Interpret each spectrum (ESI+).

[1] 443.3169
peaks = {81.0701: (11, "C6H9+"), 93.0700: (5, "C7H9+"), 95.0856: (10, "C7H11+"), 107.0857: (8, "C8H11+"), 109.1014: (13, "C8H13+"), 119.0858: (8, "C9H11+"), 121.1014: (14, "C9H13+"), 133.1016: (7, "C10H13+"), 135.1171: (13, "C10H15+"), 147.1171: (6, "C11H15+"), 151.0756: (100, "C9H11O2+"), 152.0790: 8, 153.1275: (10, "C10H17O+"), 165.0913: (9, "C10H13O2+"), 177.0914: (5, "C11H13O2+"), 189.1641: (15, "C14H21+"), 191.1071: (18, "C12H15O2+"), 203.1070: (5, "C13H15O2+"), 205.1227: (9, "C13H17O2+"), 207.1750: (6, "C14H23O+"), 221.1173: (30, "C13H17O3+"), 231.1381: (5, "C15H19O2+")}
-> Composition C28H43O4+; not identified further. tR 5.1 min.

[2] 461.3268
peaks = {81.0701: (8, "C6H9+"), 93.0700: (7, "C7H9+"), 95.0856: (8, "C7H11+"), 107.0857: (7, "C8H11+"), 109.1014: (10, "C8H13+"), 119.0858: (10, "C9H11+"), 121.1015: (13, "C9H13+"), 133.1015: (8, "C10H13+"), 135.1172: (13, "C10H15+"), 147.1171: (6, "C11H15+"), 151.0756: (100, "C9H11O2+"), 152.0789: 8, 153.1277: (10, "C10H17O+"), 165.0913: (12, "C10H13O2+"), 177.0914: (5, "C11H13O2+"), 189.1642: (13, "C14H21+"), 191.1071: (18, "C12H15O2+"), 203.1072: (5, "C13H15O2+"), 205.1226: (7, "C13H17O2+"), 207.1749: (5, "C14H23O+"), 221.1174: (30, "C13H17O3+"), 231.1380: (6, "C15H19O2+")}
-> Composition C28H45O5+; not identified further. tR 5.1 min.

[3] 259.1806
peaks = {67.0546: (3, "C5H7+ (loss of C11H16N2O)"), 67.9633: 3, 76.9638: 3, 81.0701: (6, "C6H9+ (loss of C10H14N2O)"), 93.9618: 3, 95.0854: (4, "C7H11+ (loss of C9H12N2O)"), 101.0233: 3, 101.8756: 3, 109.1012: (4, "C8H13+ (loss of C8H10N2O)"), 121.1015: (3, "C9H13+ (loss of C7H10N2O)"), 122.0966: (16, "C8H12N+ (loss of C8H11NO)"), 124.0763: (4, "C7H10NO+ (loss of C9H13N)"), 134.0967: (20, "C9H12N+ (loss of C7H11NO)"), 135.0806: (4, "C9H11O+ (loss of C7H12N2)"), 136.1125: (30, "C9H14N+ (loss of C7H9NO)"), 154.1809: 4, 188.1076: (12, "C12H14NO+ (loss of C4H9N)"), 199.0820: 4, 217.8928: 3, 223.1704: 4, 235.9348: 4, 259.1807: (100, "C16H23N2O+ (precursor)")}
-> Composition C16H23N2O+; not identified further. tR 5.1 min.
Structure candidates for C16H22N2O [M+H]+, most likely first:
- COc1ccc(NC2NCCC3=C2CCCC3)cc1 (0.12)
- not listed (0.88)

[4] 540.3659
peaks = {67.0546: (12, "C5H7+"), 81.0701: (25, "C6H9+"), 93.0700: (10, "C7H9+"), 95.0857: (20, "C7H11+"), 107.0858: (16, "C8H11+"), 109.1013: (16, "C8H13+"), 119.0858: (12, "C9H11+"), 120.0811: (81, "C8H10N+"), 121.1015: (11, "C9H13+"), 133.1014: (15, "C10H13+"), 135.1174: (18, "C10H15+"), 145.1015: (13, "C11H13+"), 147.1171: (11, "C11H15+"), 149.1328: (11, "C11H17+"), 159.1171: (14, "C12H15+"), 161.1326: (14, "C12H17+"), 166.0865: (100, "C9H12NO2+"), 167.0897: 11, 321.2579: (22, "C24H33+"), 339.2684: (22, "C24H35O+"), 504.3469: (21, "C33H46NO3+ (loss of 2 H2O)"), 505.3511: 11}
-> Phenylalanine conjugated chenodeoxycholic acid, CC(CCC(=O)NC(Cc1ccccc1)C(=O)O)C1CCC2C3C(O)CC4CC(O)CCC4(C)C3CCC12C or a close isomer (C33H49NO5, [M+H]+). tR 5.2 min.
Structure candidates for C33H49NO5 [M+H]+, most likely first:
- Phe-DCA, CC(CCC(=O)NC(Cc1ccccc1)C(=O)O)C1CCC2C3CCC4CC(O)CCC4(C)C3CC(O)C12C (0.30)
- Phenylalanine conjugated chenodeoxycholic acid, CC(CCC(=O)NC(Cc1ccccc1)C(=O)O)C1CCC2C3C(O)CC4CC(O)CCC4(C)C3CCC12C (0.05)
- not listed (0.65)

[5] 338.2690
peaks = {81.0701: (47, "C6H9+"), 93.0700: (19, "C7H9+"), 95.0856: (35, "C7H11+"), 105.0700: (27, "C8H9+"), 107.0857: (29, "C8H11+"), 109.1014: (23, "C8H13+"), 119.0858: (33, "C9H11+"), 121.1014: (100, "C9H13+"), 123.1171: (18, "C9H15+"), 133.1015: (24, "C10H13+"), 135.1171: (21, "C10H15+"), 147.1171: (25, "C11H15+ (loss of C9H21NO3)"), 149.1328: (28, "C11H17+ (loss of C9H19NO3)"), 161.1326: (46, "C12H17+ (loss of C8H19NO3)"), 175.1484: (19, "C13H19+ (loss of C7H17NO3)"), 189.1642: (58, "C14H21+ (loss of C6H15NO3)"), 193.1228: (16, "C12H17O2+ (loss of C8H19NO)"), 229.1952: (48, "C17H25+ (loss of C3H11NO3)"), 267.2109: (16, "C20H27+ (loss of H9NO3)"), 285.2214: (31, "C20H29O+ (loss of 2 H2O + NH3)"), 303.2320: (91, "C20H31O2+ (loss of H2O + NH3)"), 304.2353: 21}
-> C20H36NO3+; most likely C20H32O3 as [M+NH4]+. No structure assigned. tR 5.3 min.

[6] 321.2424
peaks = {81.0701: (72, "C6H9+"), 93.0700: (50, "C7H9+"), 95.0856: (61, "C7H11+"), 105.0700: (52, "C8H9+"), 107.0856: (44, "C8H11+"), 109.1015: (41, "C8H13+"), 119.0858: (53, "C9H11+"), 121.1014: (100, "C9H13+"), 123.1170: (39, "C9H15+ (loss of C11H18O3)"), 133.1015: (54, "C10H13+ (loss of C10H20O3)"), 135.1171: (40, "C10H15+ (loss of C10H18O3)"), 145.1016: (27, "C11H13+ (loss of C9H20O3)"), 147.1171: (48, "C11H15+ (loss of C9H18O3)"), 149.1328: (37, "C11H17+ (loss of C9H16O3)"), 159.1168: (25, "C12H15+ (loss of C8H18O3)"), 161.1326: (64, "C12H17+ (loss of C8H16O3)"), 189.1642: (74, "C14H21+ (loss of C6H12O3)"), 207.1381: (26, "C13H19O2+ (loss of C7H14O)"), 229.1952: (52, "C17H25+ (loss of C3H8O3)"), 247.1696: (27, "C16H23O2+ (loss of C4H10O)"), 285.2214: (40, "C20H29O+ (loss of 2 H2O)"), 303.2320: (94, "C20H31O2+ (loss of H2O)")}
-> C20H33O3+; most likely C20H32O3 as [M+H]+. No structure assigned. tR 5.3 min.

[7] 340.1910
peaks = {69.0702: (10, "C5H9+"), 81.0701: (9, "C6H9+"), 82.0734: 4, 84.0810: (13, "C5H10N+"), 86.0966: (14, "C5H12N+"), 90.9767: 5, 93.0699: (5, "C7H9+"), 95.0856: (6, "C7H11+"), 103.0545: 4, 107.0857: (5, "C8H11+"), 109.1013: 4, 112.0759: (96, "C6H10NO+"), 113.0792: 7, 121.1015: (5, "C9H13+"), 131.0495: (51, "C9H7O+"), 138.0919: (11, "C8H12NO+"), 161.0598: (38, "C10H9O2+ (loss of C11H17NO)"), 164.1074: (6, "C10H14NO+ (loss of C11H12O2)"), 179.1308: (51, "C11H17NO+•"), 180.1342: 6, 227.1068: (5, "C15H15O2+ (loss of C6H11NO)"), 340.1910: (100, "C21H26NO3+ (precursor)")}
-> Composition C21H26NO3+; not identified further. tR 5.4 min.

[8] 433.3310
peaks = {81.0701: (17, "C6H9+"), 93.0699: (12, "C7H9+"), 95.0856: (29, "C7H11+"), 97.1012: (13, "C7H13+"), 105.0699: (13, "C8H9+"), 107.0858: (19, "C8H11+"), 109.1013: (20, "C8H13+"), 119.0858: (40, "C9H11+"), 121.1014: (15, "C9H13+"), 133.1016: (14, "C10H13+"), 147.1171: (14, "C11H15+"), 159.1168: (14, "C12H15+"), 161.1326: (12, "C12H17+"), 199.1486: (16, "C15H19+"), 215.1796: (15, "C16H23+"), 227.1797: (15, "C17H23+"), 255.2110: (15, "C19H27+ (loss of C8H18O4)"), 273.2213: (23, "C19H29O+ (loss of C8H16O3)"), 397.3105: (100, "C27H41O2+ (loss of 2 H2O)"), 398.3138: 31, 415.3209: (43, "C27H43O3+ (loss of H2O)"), 416.3241: 20}
-> Composition C27H45O4+; not identified further. tR 5.5 min.

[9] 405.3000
peaks = {81.0701: (8, "C6H9+"), 95.0856: (8, "C7H11+"), 107.0857: (9, "C8H11+"), 109.1014: (9, "C8H13+"), 145.1015: (47, "C11H13+"), 147.1171: (9, "C11H15+"), 149.1327: (18, "C11H17+"), 161.1327: (8, "C12H17+"), 199.1487: (10, "C15H19+"), 201.1642: (9, "C15H21+"), 213.1641: (11, "C16H21+ (loss of C9H20O4)"), 215.1796: (18, "C16H23+ (loss of C9H18O4)"), 309.2578: (100, "C23H33+ (loss of C2H8O4)"), 310.2612: 24, 337.2527: (26, "C24H33O+ (loss of CH8O3)"), 338.2559: 8, 355.2633: (58, "C24H35O2+ (loss of CH6O2)"), 356.2668: 16, 369.2790: (20, "C25H37O2+ (loss of 2 H2O)"), 373.2739: (28, "C24H37O3+ (loss of CH4O)"), 374.2772: 8, 405.2998: (10, "C25H41O4+ (precursor)")}
-> C25H40O4, seen as [M+H]+. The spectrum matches methyl (3alpha)-3-hydroxy-12-oxocholan-24-oate, C(=O)(CCC(C)C1CCC2C3CCC4CC(O)CCC4(C)C3CC(=O)C12C)OC (MSI level 2). tR 5.5 min.

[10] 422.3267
peaks = {81.0701: (13, "C6H9+"), 95.0857: (10, "C7H11+"), 107.0856: (10, "C8H11+"), 109.1013: (14, "C8H13+"), 121.1013: (11, "C9H13+"), 145.1015: (45, "C11H13+"), 149.1326: (14, "C11H17+"), 199.1484: (12, "C15H19+"), 201.1645: (13, "C15H21+"), 213.1644: (11, "C16H21+"), 215.1796: (18, "C16H23+"), 309.2579: (100, "C23H33+ (loss of C2H11NO4)"), 310.2612: 29, 319.2422: (11, "C24H31+ (loss of CH13NO4)"), 337.2530: (29, "C24H33O+ (loss of CH11NO3)"), 355.2634: (85, "C24H35O2+ (loss of CH9NO2)"), 356.2667: 22, 369.2791: (32, "C25H37O2+ (loss of 2 H2O + NH3)"), 373.2739: (79, "C24H37O3+ (loss of CH7NO)"), 374.2774: 25, 405.3003: (65, "C25H41O4+ (loss of NH3)"), 406.3041: 17}
-> Composition C25H44NO4+; not identified further. tR 5.5 min.

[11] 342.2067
peaks = {57.0704: 8, 69.0703: (20, "C5H9+"), 74.0603: 12, 81.0700: (11, "C6H9+"), 84.0810: (13, "C5H10N+"), 86.0966: (98, "C5H12N+"), 87.0442: 9, 87.0999: 8, 89.0598: 16, 91.8926: 9, 93.0700: 12, 95.0857: 20, 97.1014: 9, 98.0966: (15, "C6H12N+"), 109.1014: 15, 112.0760: (24, "C6H10NO+"), 135.0444: (97, "C8H7O2+"), 148.0793: 11, 161.0598: (15, "C10H9O2+ (loss of C11H19NO)"), 163.0756: 12, 229.1225: (50, "C15H17O2+ (loss of C6H11NO)"), 342.2064: (100, "C21H28NO3+ (precursor)")}
-> Level 3: C21H27NO3 | [M+H]+ | Pipernonaline or isomer | O=C(C=CCCCCC=Cc1ccc2c(c1)OCO2)N1CCCCC1. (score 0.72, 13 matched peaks). tR 5.5 min.

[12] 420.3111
peaks = {81.0701: (17, "C6H9+"), 95.0856: (22, "C7H11+"), 113.0962: (24, "C7H13O+"), 121.1014: (20, "C9H13+"), 133.1015: (16, "C10H13+"), 145.1019: (31, "C11H13+"), 147.1171: (48, "C11H15+"), 159.1167: (16, "C12H15+"), 165.0910: (43, "C10H13O2+"), 166.0868: (17, "C9H12NO2+"), 187.1486: (15, "C14H19+"), 199.1488: (16, "C15H19+"), 201.1642: (22, "C15H21+"), 213.1651: (14, "C16H21+"), 325.2525: (72, "C23H33O+ (loss of C2H9NO3)"), 353.2484: (30, "C24H33O2+ (loss of CH9NO2)"), 367.3003: 42, 368.3028: 15, 371.2580: (100, "C24H35O3+ (loss of CH7NO)"), 372.2624: 37, 403.2845: (46, "C25H39O4+ (loss of NH3)"), 403.3213: 32}
-> Composition C25H42NO4+; not identified further. tR 5.6 min.

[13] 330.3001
peaks = {57.0704: (14, "C4H9+"), 60.0448: (96, "C2H6NO+"), 67.0546: (23, "C5H7+"), 69.0702: (20, "C5H9+"), 70.0655: (13, "C4H8N+"), 81.0701: (32, "C6H9+"), 83.0857: (24, "C6H11+"), 95.0856: (44, "C7H11+"), 97.1012: (15, "C7H13+"), 109.1014: (26, "C8H13+"), 149.0598: 10, 240.2689: (11, "C16H34N+ (loss of C3H6O3)"), 252.2687: (100, "C17H34N+ (loss of C2H6O3)"), 253.2722: 20, 270.2795: (49, "C17H36NO+ (loss of C2H4O2)"), 277.2163: 14, 288.2899: (10, "C17H38NO2+ (loss of C2H2O)"), 294.2792: (33, "C19H36NO+ (loss of 2 H2O)"), 295.2830: 13, 312.2898: (95, "C19H38NO2+ (loss of H2O)"), 313.2930: 21, 330.3002: (21, "C19H40NO3+ (precursor)")}
-> C19H40NO3+; most likely C19H39NO3 as [M+H]+. No structure assigned. tR 5.6 min.

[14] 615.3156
peaks = {89.0597: 4, 148.0736: (27, "C7H11NNaO+"), 202.0844: (100, "C10H13NNaO2+"), 203.0878: 11, 311.1367: (8, "C16H20N2NaO3+"), 315.1681: (82, "C16H24N2NaO3+"), 316.1716: 13, 327.1681: (27, "C17H24N2NaO3+"), 328.1714: 5}
-> C33H44N4NaO6+; most likely C33H44N4O6 as [M+Na]+. No structure assigned. tR 5.6 min.
Structure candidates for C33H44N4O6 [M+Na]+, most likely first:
- C=CC1=C(C)C(Cc2[nH]c(CC3=C(CCC(=O)O)C(C)C(=CC4NC(=O)C(C)C4CC)N3)c(CCC(=O)O)c2C)NC1=O (0.14)
- not listed (0.86)

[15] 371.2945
peaks = {81.0701: (98, "C6H9+"), 93.0700: (17, "C7H9+"), 95.0856: (37, "C7H11+"), 107.0856: (29, "C8H11+"), 109.1014: (28, "C8H13+"), 115.0755: (15, "C6H11O2+"), 119.0858: (17, "C9H11+"), 121.1014: (28, "C9H13+"), 133.1015: (27, "C10H13+"), 135.1171: (36, "C10H15+"), 147.1171: (29, "C11H15+"), 149.1327: (25, "C11H17+"), 159.1168: (15, "C12H15+"), 161.1325: (27, "C12H17+"), 175.1483: (21, "C13H19+ (loss of C12H20O2)"), 201.1642: (16, "C15H21+ (loss of C10H18O2)"), 215.1797: (24, "C16H23+ (loss of C9H16O2)"), 235.1694: (30, "C15H23O2+ (loss of C10H16)"), 261.1846: (15, "C17H25O2+ (loss of C8H14)"), 321.2574: (15, "C24H33+ (loss of CH6O2)"), 339.2688: (15, "C24H35O+ (loss of CH4O)"), 371.2948: (100, "C25H39O2+ (precursor)")}
-> Composition C25H39O2+; not identified further. tR 5.8 min.

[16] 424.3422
peaks = {81.0701: (16, "C6H9+"), 93.0699: (9, "C7H9+"), 95.0856: (20, "C7H11+"), 107.0857: (15, "C8H11+"), 109.1014: (22, "C8H13+"), 119.0858: (14, "C9H11+"), 121.1015: (15, "C9H13+"), 133.1015: (12, "C10H13+"), 135.1172: (23, "C10H15+"), 147.1172: (19, "C11H15+"), 149.1328: (15, "C11H17+"), 151.0756: (90, "C9H11O2+"), 161.1326: (14, "C12H17+"), 175.1485: (9, "C13H19+"), 189.1642: (69, "C14H21+"), 191.1071: (24, "C12H15O2+"), 191.1798: (14, "C14H23+"), 217.1224: (14, "C14H17O2+"), 221.1174: (30, "C13H17O3+"), 339.2684: (11, "C24H35O+ (loss of CH11NO3)"), 371.2947: (100, "C25H39O2+ (loss of 2 H2O + NH3)"), 372.2980: 28}
-> Ion formula probably C25H46NO4+. tR 5.8 min.
Structure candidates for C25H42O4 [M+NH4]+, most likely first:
- Methyl Deoxycholate, COC(=O)CCC(C)C1CCC2C3CCC4CC(O)CCC4(C)C3CC(O)C12C (0.05)
- COC(=O)CCC(C)C1CCC2C3C(O)CC4CC(O)CCC4(C)C3CCC12C (0.04)
- CC(CCC(=O)O)C1CCC2C3C(CCC12C)C1(C)CCC(O)CC1CC3(C)O (0.04)
- CC(CCC(=O)O)C1CCC2C3C(O)C(C)C4CC(O)CCC4(C)C3CCC12C (0.03)
- not listed (0.84)

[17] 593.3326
peaks = {81.0701: 4, 95.0857: (4, "C7H11+"), 180.1023: (62, "C10H14NO2+"), 181.1056: 9, 301.1549: (100, "C17H21N2O3+"), 302.1583: 29, 303.1610: 4}
-> Composition C33H45N4O6+; not identified further. tR 5.8 min.

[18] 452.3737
peaks = {81.0701: (15, "C6H9+"), 95.0856: (13, "C7H11+"), 107.0857: (10, "C8H11+"), 109.1014: (12, "C8H13+"), 121.1014: (10, "C9H13+"), 133.1015: (7, "C10H13+"), 135.1171: (15, "C10H15+"), 147.1171: (11, "C11H15+"), 149.1328: (11, "C11H17+"), 161.1325: (12, "C12H17+"), 163.1482: (8, "C12H19+"), 175.1485: (11, "C13H19+"), 189.1642: (9, "C14H21+"), 203.1800: (7, "C15H23+"), 215.1797: (15, "C16H23+"), 229.1952: (11, "C17H25+"), 237.1850: (7, "C15H25O2+"), 243.2110: (15, "C18H27+"), 263.2008: (9, "C17H27O2+ (loss of C10H23NO2)"), 289.2165: 8, 399.3260: (100, "C27H43O2+ (loss of 2 H2O + NH3)"), 400.3294: 34}
-> C27H50NO4+; most likely C27H46O4 as [M+NH4]+. No structure assigned. tR 5.8 min.
Structure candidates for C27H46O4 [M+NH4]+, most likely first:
- 3beta,7beta-Dihydroxy-5beta-cholestan-26-oic acid, CC(CCCC(C)C1CCC2C3C(O)CC4CC(O)CCC4(C)C3CCC12C)C(=O)O (0.29)
- 3beta,12alpha-Dihydroxy-5beta-cholestan-26-oic acid, CC(CCCC(C)C1CCC2C3CCC4CC(O)CCC4(C)C3CC(O)C12C)C(=O)O (0.10)
- not listed (0.61)

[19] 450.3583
peaks = {75.0266: 17, 81.0701: (9, "C6H9+"), 95.0857: (10, "C7H11+"), 107.0857: (7, "C8H11+"), 109.1014: (9, "C8H13+"), 121.1015: (8, "C9H13+"), 135.1173: (8, "C10H15+"), 145.1016: (8, "C11H13+"), 147.1172: (9, "C11H15+"), 151.0757: (6, "C9H11O2+"), 159.1171: (10, "C12H15+"), 161.1325: (7, "C12H17+"), 253.1953: 7, 255.2106: 6, 271.2058: 15, 355.2630: (6, "C24H35O2+ (loss of C3H13NO2)"), 379.2997: (14, "C27H39O+ (loss of H9NO3)"), 397.3104: (100, "C27H41O2+ (loss of 2 H2O + NH3)"), 398.3137: 32, 415.3207: (24, "C27H43O3+ (loss of H2O + NH3)"), 416.3242: 7, 450.3578: (10, "C27H48NO4+ (precursor)")}
-> C27H48NO4+; most likely C27H44O4 as [M+NH4]+. No structure assigned. tR 5.9 min.

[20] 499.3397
peaks = {55.0548: (5, "C4H7+"), 57.0704: (5, "C4H9+"), 67.0547: (7, "C5H7+"), 71.0859: (5, "C5H11+"), 79.0545: (6, "C6H7+"), 80.9481: 4, 81.0701: (13, "C6H9+"), 83.0858: (5, "C6H11+"), 93.0700: (9, "C7H9+"), 95.0856: (16, "C7H11+"), 109.1013: (7, "C8H13+"), 113.0962: (6, "C7H13O+"), 119.0857: (6, "C9H11+"), 121.1016: (7, "C9H13+"), 135.1173: (7, "C10H15+"), 191.0686: (5, "C9H12NaO3+"), 205.1593: (6, "C14H21O+"), 223.1692: (6, "C14H23O2+"), 317.2475: (5, "C21H33O2+ (loss of C8H15NaO3)"), 335.2566: (8, "C19H36NaO3+ (loss of C10H12O2)"), 481.3286: (17, "C29H46NaO4+ (loss of H2O)"), 499.3399: (100, "C29H48NaO5+ (precursor)")}
-> C29H48NaO5+; most likely C29H48O5 as [M+Na]+. No structure assigned. tR 5.9 min.
Structure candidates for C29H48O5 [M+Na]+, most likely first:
- CC1=C(C)C(=O)C(CCC(C)(O)CCCC(C)CCCC(C)CCCC(C)C(=O)O)=C(C)C1=O (0.18)
- Cc1c(C)c2c(c(C)c1O)CCC(C)(CCCC(C)CCCC(C)(O)CCCC(C)C(=O)O)O2 (in silico) (0.05)
- not listed (0.77)

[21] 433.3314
peaks = {81.0701: (20, "C6H9+"), 85.0650: (20, "C5H9O+"), 91.8912: 16, 95.0858: (13, "C7H11+"), 107.0857: (22, "C8H11+"), 119.0858: (56, "C9H11+"), 133.1017: (15, "C10H13+"), 135.0807: (14, "C9H11O+"), 147.1172: (16, "C11H15+"), 149.0964: (18, "C10H13O+"), 151.0756: (73, "C9H11O2+"), 152.0789: 35, 161.1330: (16, "C12H17+"), 191.1070: (28, "C12H15O2+"), 192.1106: 27, 205.1225: (18, "C13H17O2+"), 255.2106: (83, "C19H27+ (loss of C8H18O4)"), 273.2214: (100, "C19H29O+ (loss of C8H16O3)"), 274.2242: 17, 415.3212: (37, "C27H43O3+ (loss of H2O)"), 416.3234: 27, 433.3312: (20, "C27H45O4+ (precursor)")}
-> Composition C27H45O4+; not identified further. tR 5.9 min.

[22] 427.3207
peaks = {69.0702: (10, "C5H9+"), 81.0700: (14, "C6H9+"), 93.0699: (6, "C7H9+"), 95.0856: (16, "C7H11+"), 109.1014: (13, "C8H13+"), 119.0858: (5, "C9H11+"), 121.1014: (11, "C9H13+"), 123.1170: (7, "C9H15+"), 133.1016: (8, "C10H13+"), 135.1170: (9, "C10H15+"), 149.0966: (8, "C10H13O+"), 149.1326: (6, "C11H17+"), 151.0756: (100, "C9H11O2+"), 152.0788: 6, 161.1325: (8, "C12H17+"), 165.0912: (67, "C10H13O2+"), 166.0948: 8, 177.0915: (9, "C11H13O2+"), 191.1069: (29, "C12H15O2+"), 205.1225: (25, "C13H17O2+"), 324.3268: 6, 427.3188: (41, "C28H43O3+ (precursor)")}
-> Composition C28H43O3+; not identified further. tR 5.9 min.

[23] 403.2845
peaks = {81.0701: (5, "C6H9+"), 83.0857: (5, "C6H11+"), 91.8916: 3, 95.0856: 3, 107.0857: (6, "C8H11+"), 123.0810: 3, 125.0965: (11, "C8H13O+"), 149.0238: (7, "C8H5O3+"), 151.0757: (100, "C9H11O2+"), 152.0791: 9, 175.1122: (5, "C12H15O+"), 177.0913: (13, "C11H13O2+"), 191.1071: (60, "C12H15O2+"), 192.1105: 8, 205.1227: (24, "C13H17O2+ (loss of C12H22O2)"), 206.1261: 4, 265.2165: (5, "C17H29O2+ (loss of C8H10O2)"), 345.2380: 6, 385.2740: 3, 403.2841: (5, "C25H39O4+ (precursor)")}
-> Composition C25H39O4+; not identified further. tR 5.9 min.

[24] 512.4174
peaks = {57.0704: (11, "C4H9+"), 71.0859: (8, "C5H11+"), 85.1013: (6, "C6H13+"), 87.0442: (3, "C4H7O2+"), 89.0598: (100, "C4H9O2+"), 90.0632: 4, 133.0863: (68, "C6H13O3+"), 134.0896: 3, 177.1125: (13, "C8H17O4+"), 327.2017: (26, "C14H31O8+ (loss of C12H27N)"), 328.2049: 5}
-> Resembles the [M+NH4]+ spectrum of Polidocanol (CCCCCCCCCCCCOCCOCCOCCOCCOCCOCCOCCOCCOCCO, m/z 600.4681); the precursor differs by -C4H8O2. Ion C26H58NO8+, neutral C26H54O8. The formula is firmer than the structure. tR 5.9 min.

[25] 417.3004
peaks = {69.0703: (9, "C5H9+"), 81.0701: (20, "C6H9+"), 83.0857: (6, "C6H11+"), 89.0599: 7, 90.9767: 8, 93.0701: (8, "C7H9+"), 95.0856: (10, "C7H11+"), 107.0857: (9, "C8H11+"), 135.1173: (7, "C10H15+"), 137.0604: (20, "C8H9O2+"), 149.0965: (15, "C10H13O+"), 163.1120: (8, "C11H15O+"), 163.1485: (7, "C12H19+"), 165.0913: (100, "C10H13O2+"), 166.0947: 7, 177.0915: (17, "C11H13O2+"), 191.1073: (9, "C12H15O2+"), 203.1071: (9, "C13H15O2+"), 205.1224: (12, "C13H17O2+"), 344.2563: 28, 399.2900: (11, "C26H39O3+ (loss of H2O)"), 417.2997: (11, "C26H41O4+ (precursor)")}
-> Composition C26H41O4+; not identified further. tR 6.0 min.

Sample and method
Organism: Homo sapiens
MS platform: Q Exactive
Preparation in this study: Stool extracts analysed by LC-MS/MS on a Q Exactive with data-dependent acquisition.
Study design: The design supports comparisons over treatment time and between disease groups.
Time: week 14
Clinical group: ulcerative colitis
Material: feces
Dataset: Untargeted Metabolomics Samples UCSD
